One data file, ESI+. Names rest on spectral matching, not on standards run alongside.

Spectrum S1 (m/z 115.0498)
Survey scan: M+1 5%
* [55.018 100.0] = C3H3O+
* [70.064 89.4]
* [44.013 53.2] = CH2NO+
* [55.054 43.3]
* [41.039 36.9] = C3H5+
* [58.960 31.2]
* [45.044 9.9]
* [60.048 6.4]
Assignment: Composition C4H7N2O2+; not identified further. Estimated probability 0.98. RT = 108 s CE 20.

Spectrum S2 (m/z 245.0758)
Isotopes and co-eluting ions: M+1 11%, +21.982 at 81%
* [125.034 100.0] = C5H5N2O2+
* [155.045 100.0] = C6H7N2O3+
* [55.018 95.7] = C3H3O+
* [191.044 87.4] = C9H7N2O3+
* [54.034 66.5] = C3H4N+
* [167.045 58.7] = C7H7N2O3+
* [179.044 56.6] = C8H7N2O3+
* [209.055 51.0] = C9H9N2O4+
* [163.049 48.1] = C8H7N2O2+
* [43.018 45.1] = C2H3O+
* [65.038 32.0] = C5H5+
* [82.029 30.9] = C4H4NO+
* [56.050 28.8] = C3H6N+
* [41.038 28.1] = C3H5+
Assignment: Ion C9H13N2O6+, likely [M+H]+ of C9H12N2O6; structure open. Estimated probability 1.00. RT = 112 s CE 20.
Chance of each structure for C9H12N2O6 [M+H]+: Pseudouridine, O=c1[nH]cc(C2OC(CO)C(O)C2O)c(=O)[nH]1 0.35 | 5-(3,4,5-trihydroxyoxan-2-yl)-1H-pyrimidine-2,4-dione, O=c1[nH]cc(C2OCC(O)C(O)C2O)c(=O)[nH]1 0.07 | O=C1C=NC(C2OC(CO)C(O)C2O)C(=O)N1 0.05 | O=C1N=NC=C1C1OC(CO)C(O)C(O)C1O 0.04 | O=c1cc(C2OC(CO)C(O)C2O)[nH]c(=O)[nH]1 0.03 | none of these 0.46

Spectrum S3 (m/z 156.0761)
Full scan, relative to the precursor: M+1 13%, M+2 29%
* [56.050 100.0] = C3H6N+
* [42.034 45.4] = C2H4N+
* [43.029 43.9]
* [43.057 33.0]
* [68.050 33.0] = C4H6N+
* [58.065 22.7] = C3H8N+
* [68.996 22.0] = C3HO2+
* [70.065 21.6] = C4H8N+
* [42.042 19.8]
* [44.037 19.8]
* [72.043 17.9] = C3H6NO+
* [55.029 17.6] = C2H3N2+
* [54.032 16.8]
* [44.017 12.5]
Assignment: Composition C6H10N3O2+; not identified further. Estimated probability 0.98. RT = 109 s CE 20.
Chance of each structure for C6H9N3O2 [M+H]+: medazomide, CN1N=C(C(N)=O)CCC1=O 0.39 | none of these 0.61

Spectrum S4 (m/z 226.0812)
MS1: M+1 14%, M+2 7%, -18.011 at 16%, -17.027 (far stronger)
* [112.050 100.0] = C4H6N3O+
* [142.086 36.1] = C7H12NO2+
* [69.044 32.8] = C3H5N2+
* [95.025 23.9]
* [139.050 20.3] = C6H7N2O2+
* [151.046 20.0]
* [81.045 19.1] = C4H5N2+
* [68.050 15.8] = C4H6N+
* [51.023 15.5] = C4H3+
* [150.066 14.9] = C7H8N3O+
* [125.036 14.6]
* [97.028 13.7] = C5H5O2+
* [165.028 13.7] = C7H5N2O3+
* [41.040 12.8]
Assignment: Composition C9H12N3O4+; not identified further. Estimated probability 0.97. RT = 116 s CE 20.
Chance of each structure for C9H11N3O4 [M+H]+: N=c1ccn2c(n1)OC1C(CO)OC2C1O 0.10 | N=c1ccn2c(n1)OCC1C(O)C(O)OC12 0.09 | none of these 0.81

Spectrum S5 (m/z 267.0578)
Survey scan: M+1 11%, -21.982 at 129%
* [110.071 100.0]
* [156.076 85.2]
* [45.033 39.3] = C2H5O+
* [267.058 19.5] = C9H12N2NaO6+ precursor
* [46.065 19.0] = C2H8N+
* [42.034 18.0] = C2H4N+
* [72.045 17.2] = C3H6NO+
* [41.039 16.1] = C3H5+
* [43.017 15.9]
* [95.060 14.8] = C5H7N2+
* [223.114 13.0]
* [204.076 12.2]
* [55.018 10.4] = C3H3O+
* [253.974 9.9]
Assignment: Ion C9H12N2NaO6+, likely [M+Na]+ of C9H12N2O6; structure open. This ion alone may not settle the call. Estimated probability 0.93. RT = 115 s CE 20.

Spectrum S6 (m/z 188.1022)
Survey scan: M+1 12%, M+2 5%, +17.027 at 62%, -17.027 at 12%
* [43.018 100.0] = C2H3O+
* [56.049 81.9] = C3H6N+
* [43.029 61.6]
* [84.081 48.3] = C5H10N+
* [67.055 39.9] = C5H7+
* [60.056 37.5]
* [130.049 29.0] = C5H8NO3+
* [41.039 28.4] = C3H5+
* [44.050 26.9] = C2H6N+
* [53.001 26.6] = C3HO+
* [57.070 26.6] = C4H9+
* [55.056 22.4]
* [97.075 22.4]
* [141.064 19.6]
Assignment: Ion C7H14N3O3+, likely [M+H]+ of C7H13N3O3; structure open. Estimated probability 0.91. RT = 115 s CE 20.
Chance of each structure for C7H13N3O3 [M+H]+: 6-(diaminomethylideneamino)-2-oxohexanoic acid, NC(N)=NCCCCC(=O)C(=O)O 0.22 | 5-guanidino-3-methyl-2-oxopentanoic acid, CC(CCNC(=N)N)C(=O)C(=O)O 0.14 | none of these 0.64

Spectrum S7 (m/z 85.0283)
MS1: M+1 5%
* [57.033 100.0] = C3H5O+
* [56.049 76.3]
* [44.997 69.0] = CHO2+
* [41.039 19.3] = C3H5+
* [55.054 14.0]
* [85.028 13.6] = C4H5O2+ precursor
* [44.050 13.4]
* [43.017 9.8] = C2H3O+
* [54.010 8.5]
* [46.001 7.3]
* [68.049 6.1]
* [58.994 5.7]
* [42.033 5.0]
Assignment: Composition C4H5O2+; not identified further. Possibly formed in the source. Estimated probability 0.98. RT = 107 s CE 20.

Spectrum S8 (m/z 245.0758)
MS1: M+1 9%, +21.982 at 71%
* [191.044 100.0] = C9H7N2O3+
* [125.034 94.0] = C5H5N2O2+
* [155.045 90.9] = C6H7N2O3+
* [55.018 72.8] = C3H3O+
* [54.034 54.6] = C3H4N+
* [163.050 54.0] = C8H7N2O2+
* [82.029 44.4] = C4H4NO+
* [179.046 40.8]
* [167.044 39.7] = C7H7N2O3+
* [148.040 33.3] = C8H6NO2+
* [53.038 24.4] = C4H5+
* [61.029 23.7] = C2H5O2+
* [43.018 22.0] = C2H3O+
* [120.044 22.0] = C7H6NO+
Assignment: Ion C9H13N2O6+, likely [M+H]+ of C9H12N2O6; structure open. Estimated probability 0.99. RT = 111 s CE 20.
Chance of each structure for C9H12N2O6 [M+H]+: Pseudouridine, O=c1[nH]cc(C2OC(CO)C(O)C2O)c(=O)[nH]1 0.34 | 5-(3,4,5-trihydroxyoxan-2-yl)-1H-pyrimidine-2,4-dione, O=c1[nH]cc(C2OCC(O)C(O)C2O)c(=O)[nH]1 0.07 | O=C1C=NC(C2OC(CO)C(O)C2O)C(=O)N1 0.05 | O=C1N=NC=C1C1OC(CO)C(O)C(O)C1O 0.04 | O=c1cc(C2OC(CO)C(O)C2O)[nH]c(=O)[nH]1 0.03 | none of these 0.47

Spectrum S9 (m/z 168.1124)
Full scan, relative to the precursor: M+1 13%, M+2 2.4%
* [109.076 100.0] = C6H9N2+
* [68.049 77.8] = C4H6N+
* [43.029 76.7]
* [96.044 61.1] = C5H6NO+
* [69.051 58.9]
* [123.054 58.9] = C6H7N2O+
* [41.039 55.6] = C3H5+
* [135.061 54.4]
* [55.038 51.1]
* [69.034 51.1] = C4H5O+
* [126.101 37.8] = C6H12N3+
* [43.018 35.5] = C2H3O+
* [67.027 31.1]
* [84.043 26.7] = C4H6NO+
Assignment: Composition C8H14N3O+; not identified further. Estimated probability 0.93. RT = 112 s CE 20.
Chance of each structure for C8H13N3O [M+H]+: N-[3-(1H-imidazol-5-yl)propyl]acetamide, CC(=O)NCCCc1c[nH]cn1 (in silico) 0.11 | N-[2-(1-methylimidazol-4-yl)ethyl]acetamide, CC(=O)NCCc1cn(C)cn1 0.04 | none of these 0.85

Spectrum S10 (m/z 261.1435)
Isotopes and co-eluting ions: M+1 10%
* [215.139 100.0] = C10H19N2O3+
* [110.096 62.3] = C7H12N+
* [156.101 61.5] = C8H14NO2+
* [216.120 52.0]
* [56.049 49.2] = C3H6N+
* [43.018 45.6] = C2H3O+
* [261.143 41.3] = C11H21N2O5+ precursor
* [67.052 34.1]
* [55.055 32.9] = C4H7+
* [130.087 32.2] = C6H12NO2+
* [194.059 31.7]
* [110.071 28.6]
* [74.023 25.0] = C2H4NO2+
* [95.064 24.6]
Assignment: Composition C11H21N2O5+; not identified further. Likely class: Carboxylic acids and derivatives. Estimated probability 0.95. RT = 110 s CE 20.

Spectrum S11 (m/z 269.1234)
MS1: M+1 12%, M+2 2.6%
* [110.070 100.0] = C5H8N3+ histidine immonium
* [156.076 63.0] = C6H10N3O2+ (piece *NC(Cc1cnc[nH]1)C(=O)O)
* [72.044 20.2] = C3H6NO+
* [223.119 12.0]
* [114.054 8.9] = C5H8NO2+ (piece *C(=O)CCNC(C)=O)
* [269.125 7.5] = C11H17N4O4+ precursor
* [164.081 7.0] = C8H10N3O+
* [95.059 4.1] = C5H7N2+
* [55.018 4.0]
* [157.077 3.7]
* [45.034 2.7]
* [165.083 2.7]
* [122.071 2.6] = C6H8N3+
* [210.086 2.6] = C9H12N3O3+ (piece *CCC(=O)NC(Cc1cnc[nH]1)C(=O)O)
Assignment: [M+H]+ of N-Acetyl-L-carnosine (C11H16N4O4); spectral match. CC(=O)NCCC(=O)NC(Cc1cnc[nH]1)C(=O)O. Class: Organic acids and derivatives > Peptidomimetics. RT = 110 s CE 20.

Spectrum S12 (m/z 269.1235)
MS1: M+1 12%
* [110.071 100.0] = C5H8N3+ histidine immonium
* [156.076 81.8] = C6H10N3O2+ (piece *NC(Cc1cnc[nH]1)C(=O)O)
* [72.045 13.3] = C3H6NO+
* [55.017 10.3] = C3H3O+
* [223.118 8.2] = C10H15N4O2+
* [269.124 7.8] = C11H17N4O4+ precursor
* [210.085 6.3]
* [114.055 6.1] = C5H8NO2+ (piece *C(=O)CCNC(C)=O)
* [93.046 5.9]
* [43.020 4.9]
* [122.069 4.8]
* [42.033 4.2]
* [83.061 4.2] = C4H7N2+ (piece *Cc1cnc[nH]1)
* [192.075 4.0]
Assignment: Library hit: N-Acetyl-L-carnosine; C11H16N4O4; [M+H]+; c1(CC(NC(=O)CCNC(C)=O)C(=O)O)cnc[nH]1. (Organic acids and derivatives / Peptidomimetics). RT = 111 s CE 20.

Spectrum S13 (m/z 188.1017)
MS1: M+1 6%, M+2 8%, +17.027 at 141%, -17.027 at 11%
* [56.049 100.0] = C3H6N+
* [43.017 80.3] = C2H3O+
* [84.044 77.9] = C4H6NO+
* [84.080 77.0] = C5H10N+
* [130.048 54.4]
* [67.054 48.4] = C5H7+
* [57.069 47.9] = C4H9+
* [60.055 43.7]
* [51.023 29.6] = C4H3+
* [87.044 25.3] = C4H7O2+
* [41.040 24.4]
* [58.073 21.6]
* [43.029 20.2]
* [85.064 17.8] = C5H9O+
Assignment: Ion C7H14N3O3+, likely [M+H]+ of C7H13N3O3; structure open. Estimated probability 0.92. RT = 113 s CE 20.
Chance of each structure for C7H13N3O3 [M+H]+: 6-(diaminomethylideneamino)-2-oxohexanoic acid, NC(N)=NCCCCC(=O)C(=O)O 0.22 | 5-guanidino-3-methyl-2-oxopentanoic acid, CC(CCNC(=N)N)C(=O)C(=O)O 0.14 | none of these 0.64

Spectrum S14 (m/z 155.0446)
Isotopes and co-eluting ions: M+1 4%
* [56.049 100.0] = C3H6N+
* [68.049 76.5] = C4H6N+
* [54.035 47.3]
* [55.041 29.9]
* [112.039 26.9] = C5H6NO2+
* [81.045 23.5] = C4H5N2+
* [69.032 22.1]
* [42.043 19.0]
* [93.044 17.3] = C5H5N2+
* [126.043 16.7]
* [44.019 15.6]
* [70.064 15.6]
* [41.041 11.2]
* [57.051 8.8]
Assignment: Composition C6H7N2O3+; not identified further. Estimated probability 0.99. RT = 110 s CE 20.
Chance of each structure for C6H6N2O3 [M+H]+: Acipimox, Cc1cnc(C(=O)O)c[n+]1[O-] 0.30 | 2-(2,4-dioxo-1H-pyrimidin-5-yl)acetaldehyde, O=CCc1c[nH]c(=O)[nH]c1=O 0.21 | 2-(2-oxo-1H-pyrimidin-5-yl)acetic acid, O=C(O)Cc1cnc(=O)[nH]c1 0.07 | none of these 0.42

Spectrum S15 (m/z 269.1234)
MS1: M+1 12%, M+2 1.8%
* [110.071 100.0] = C5H8N3+
* [156.076 69.2] = C6H10N3O2+
* [72.044 15.0] = C3H6NO+
* [157.080 9.6]
* [223.120 9.3]
* [269.124 8.6] = C11H17N4O4+ precursor
* [111.074 8.1]
* [56.049 7.5]
* [192.077 7.1] = C9H10N3O2+
* [95.060 6.7] = C5H7N2+
* [114.055 5.9] = C5H8NO2+
* [164.080 5.6] = C8H10N3O+
* [55.018 4.6] = C3H3O+
* [70.069 4.0]
Assignment: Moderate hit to N-Acetyl-L-carnosine, CC(=O)NCCC(=O)NC(Cc1cnc[nH]1)C(=O)O; C11H16N4O4 as [M+H]+. The formula is firmer than the structure. RT = 111 s CE 20.

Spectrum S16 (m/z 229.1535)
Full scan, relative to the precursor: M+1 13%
* [229.153 100.0] = C11H21N2O3+ precursor
* [70.065 91.9] = C4H8N+
* [60.080 28.2] = C3H10N+
* [142.085 27.9]
* [58.065 27.5] = C3H8N+
* [55.018 15.7] = C3H3O+
* [43.018 12.4] = C2H3O+
* [44.049 11.4] = C2H6N+
* [41.044 9.8]
* [42.032 7.2]
* [43.054 6.4] = C3H7+
* [45.034 6.2] = C2H5O+
* [72.080 5.8] = C4H10N+
* [116.069 5.6]
Assignment: Composition C11H21N2O3+; not identified further. Estimated probability 0.98. RT = 115 s CE 20.
Chance of each structure for C11H20N2O3 [M]+: Tmap, CC(C(=O)N1CCCC1C(=O)[O-])[N+](C)(C)C 0.10 | none of these 0.90

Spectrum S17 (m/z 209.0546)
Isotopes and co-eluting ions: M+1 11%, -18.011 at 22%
* [191.044 100.0] = C9H7N2O3+
* [125.034 86.3] = C5H5N2O2+
* [55.018 72.2] = C3H3O+
* [54.034 63.0] = C3H4N+
* [167.043 57.8]
* [163.049 41.9] = C8H7N2O2+
* [82.028 40.8] = C4H4NO+
* [148.039 35.2] = C8H6NO2+
* [43.018 33.4] = C2H3O+
* [96.045 32.7] = C5H6NO+
* [120.043 31.3] = C7H6NO+
* [121.028 30.6] = C7H5O2+
* [138.054 29.2] = C7H8NO2+
* [124.039 28.9] = C6H6NO2+
Assignment: Ion formula probably C9H9N2O4+. Estimated probability 0.52. RT = 113 s CE 20.

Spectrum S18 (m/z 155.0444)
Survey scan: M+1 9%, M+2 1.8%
* [68.050 100.0] = C4H6N+
* [56.049 78.4] = C3H6N+
* [44.014 35.5] = CH2NO+
* [40.026 33.0]
* [54.033 29.5] = C3H4N+
* [43.031 27.0]
* [71.049 18.2] = C4H7O+
* [57.033 16.2] = C3H5O+
* [68.072 15.1]
* [126.040 14.5]
* [53.002 13.4] = C3HO+
* [56.011 12.8]
* [57.053 12.5]
* [81.042 12.2]
Assignment: Composition C6H7N2O3+; not identified further. Estimated probability 0.97. RT = 110 s CE 20.
Chance of each structure for C6H6N2O3 [M+H]+: Acipimox, Cc1cnc(C(=O)O)c[n+]1[O-] 0.13 | none of these 0.87

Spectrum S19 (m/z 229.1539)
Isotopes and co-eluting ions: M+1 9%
* [70.065 100.0] = C4H8N+
* [229.154 81.7] = C11H21N2O3+ precursor
* [58.065 36.1] = C3H8N+
* [60.081 30.7] = C3H10N+
* [142.085 13.8] = C7H12NO2+
* [68.050 7.8] = C4H6N+
* [124.076 7.7] = C7H10NO+
* [43.055 6.7] = C3H7+
* [196.062 6.7]
* [44.050 6.0] = C2H6N+
* [43.019 5.9]
* [70.029 5.6] = C3H4NO+
* [45.033 4.9] = C2H5O+
* [55.018 4.9] = C3H3O+
Assignment: Composition C11H21N2O3+; not identified further. Estimated probability 0.99. RT = 116 s CE 20.
Chance of each structure for C11H20N2O3 [M]+: Tmap, CC(C(=O)N1CCCC1C(=O)[O-])[N+](C)(C)C 0.30 | none of these 0.70

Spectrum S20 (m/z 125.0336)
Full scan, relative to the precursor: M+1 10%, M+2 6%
* [55.017 100.0] = C3H3O+
* [54.033 25.8] = C3H4N+
* [56.050 17.6]
* [97.933 13.3]
* [69.044 11.4] = C3H5N2+
* [42.034 10.9] = C2H4N+
* [109.077 10.1]
Assignment: Composition C5H5N2O2+; not identified further. Estimated probability 0.99. RT = 112 s CE 20.

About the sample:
Sample origin: Homo sapiens
Acquired on: Bruker TIMS tof MS
Material: urine
Extract: FASP residue (concentrate)
Sample: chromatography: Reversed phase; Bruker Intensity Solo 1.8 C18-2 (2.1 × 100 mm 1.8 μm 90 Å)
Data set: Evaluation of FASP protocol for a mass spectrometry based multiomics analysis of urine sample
